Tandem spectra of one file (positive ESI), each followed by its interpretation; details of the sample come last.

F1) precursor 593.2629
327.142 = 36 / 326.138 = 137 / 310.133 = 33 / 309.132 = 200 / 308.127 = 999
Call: The ion is C34H38N2NaO6+. Confidence 0.96. tR 234 s.

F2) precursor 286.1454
286.146 = 999 (C17H20NO3+ (precursor)) / 202.060 = 76 / 201.056 = 569 (C12H9O3+ (*C(=O)C=CC=Cc1ccc2c(c1)OCO2)) / 173.061 = 18 (C11H9O2+ (*C=CC=Cc1ccc2c(c1)OCO2)) / 171.044 = 40 (C11H7O2+) / 151.100 = 10 / 143.048 = 19 / 135.044 = 76 (C8H7O2+) / 115.054 = 18 (C9H7+) / 112.076 = 20 (C6H10NO+ (*C(=O)N1CCCCC1))
Call: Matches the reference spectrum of Piperine. Formula C17H19NO3, ion [M+H]+, structure O=C(C=CC=Cc1ccc2c(c1)OCO2)N1CCCCC1. tR 234 s.

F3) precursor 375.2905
358.285 = 528 / 357.281 = 999 (C24H37O2+) / 342.262 = 113 / 340.275 = 196 / 321.257 = 106 (C24H33+) / 263.202 = 118 (C17H27O2+) / 229.198 = 233 (C17H25+) / 215.182 = 221 / 195.139 = 122 (C12H19O2+) / 81.069 = 113 (C6H9+)
Call: The ion is C24H39O3+. Class: Steroids and steroid derivatives. Confidence 0.98. tR 247 s.

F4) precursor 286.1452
286.146 = 999 (C17H20NO3+ (precursor)) / 202.059 = 94 / 201.057 = 691 (C12H9O3+) / 201.019 = 28 / 159.047 = 28 / 143.050 = 26 / 136.039 = 34 (C7H6NO2+) / 135.043 = 113 (C8H7O2+) / 112.077 = 29 (C6H10NO+) / 83.085 = 28 (C6H11+)
Call: The ion is C17H20NO3+. Confidence 1.00. tR 233 s.

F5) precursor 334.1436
334.144 = 999 (C19H21NNaO3+ (precursor)) / 301.149 = 43 / 291.184 = 55 / 277.148 = 47 / 274.862 = 41 / 247.111 = 50 / 179.973 = 46 / 179.068 = 38 (C8H12NaO3+) / 127.036 = 41 (C4H8NaO3+) / 83.012 = 60
Call: Ion C19H21NNaO3+, likely [M+Na]+ of C19H21NO3; structure open. Class: Benzodioxoles. This ion alone may not settle the call. Confidence 0.91. tR 250 s.

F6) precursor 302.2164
302.218 = 307 (C16H32NO2S+ (precursor)) / 287.199 = 131 / 285.188 = 782 (C16H29O2S+) / 225.188 = 289 / 208.180 = 149 / 207.176 = 999 (C14H23O+) / 189.165 = 854 (C14H21+) / 165.164 = 886 (C12H21+) / 95.085 = 346 (C7H11+) / 93.070 = 124 (C7H9+)
Call: The ion is C16H32NO2S+. Confidence 0.97. tR 225 s.

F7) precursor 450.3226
450.318 = 63 (C26H44NO5+ (precursor)) / 432.312 = 150 (C26H42NO4+) / 416.305 = 68 / 415.306 = 302 / 414.300 = 999 (C26H40NO3+) / 339.269 = 104 (C24H35O+) / 321.258 = 80 (C24H33+) / 278.180 = 30 / 227.181 = 42 (C17H23+) / 135.116 = 32
Call: [M+H]+ of C26H43NO5: Glycoursodeoxycholic acid, CC(CCC(=O)NCC(=O)O)C1CCC2C3C(O)CC4CC(O)CCC4(C)C3CCC12C, or an isomer much like it. Class: Steroids and steroid derivatives. Confidence 0.97. tR 227 s.

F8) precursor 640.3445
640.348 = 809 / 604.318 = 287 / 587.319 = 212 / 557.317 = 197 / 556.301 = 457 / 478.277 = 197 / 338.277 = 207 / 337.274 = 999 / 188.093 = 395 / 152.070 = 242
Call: Ion C33H44F2N7O4+; neutral C33H43F2N7O4, RDBE 15; structure open. tR 247 s.

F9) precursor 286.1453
286.145 = 999 (C17H20NO3+ (precursor)) / 203.066 = 11 / 202.058 = 67 / 201.056 = 542 (C12H9O3+ (*C(=O)C=CC=Cc1ccc2c(c1)OCO2)) / 173.061 = 25 (C11H9O2+ (*C=CC=Cc1ccc2c(c1)OCO2)) / 171.044 = 39 (C11H7O2+) / 143.050 = 21 (C10H7O+) / 135.045 = 56 (C8H7O2+) / 115.054 = 15 (C9H7+) / 84.080 = 11
Call: Putatively Piperine (C17H19NO3, [M+H]+): O=C(C=CC=Cc1ccc2c(c1)OCO2)N1CCCCC1. Class: Alkaloids and derivatives. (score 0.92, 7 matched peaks). tR 236 s.

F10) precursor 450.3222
433.311 = 75 / 432.312 = 269 (C26H42NO4+) / 416.303 = 82 / 415.304 = 282 / 414.303 = 999 (C26H40NO3+) / 340.270 = 51 / 339.269 = 164 (C24H35O+) / 321.259 = 73 (C24H33+) / 175.145 = 45 / 123.119 = 50 (C9H15+)
Call: [M+H]+ of C26H43NO5: Glycoursodeoxycholic acid, CC(CCC(=O)NCC(=O)O)C1CCC2C3C(O)CC4CC(O)CCC4(C)C3CCC12C, or an isomer much like it. Class: Steroids and steroid derivatives. Confidence 0.96. tR 223 s.

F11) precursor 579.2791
579.277 = 874 (C28H44NaO11+ (precursor)) / 554.267 = 69 / 405.253 = 99 / 404.253 = 397 / 403.247 = 999 (C22H36NaO5+) / 401.233 = 79 / 400.221 = 120 / 386.239 = 77 / 385.235 = 239 (C22H34NaO4+) / 297.128 = 118
Call: The ion is C28H44NaO11+. Confidence 0.92. tR 221 s.

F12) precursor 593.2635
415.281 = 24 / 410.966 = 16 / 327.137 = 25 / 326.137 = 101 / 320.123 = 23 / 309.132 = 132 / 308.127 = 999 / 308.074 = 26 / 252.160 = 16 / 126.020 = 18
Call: The ion is C34H38N2NaO6+. Confidence 0.96. tR 236 s.

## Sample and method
Source: Homo sapiens
Instrument: maXis
Preparation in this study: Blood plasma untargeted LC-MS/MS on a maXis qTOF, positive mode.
Sample: treatment: probe drugs (omeprazole, dextromethorphan, caffeine, midazolam); method: LC-MS/MS positive mode maXis; time: 120 min after dosing; clinical group: after antibiotics; material: blood plasma
Title: INN - Drug Metabolism Blood
Tags: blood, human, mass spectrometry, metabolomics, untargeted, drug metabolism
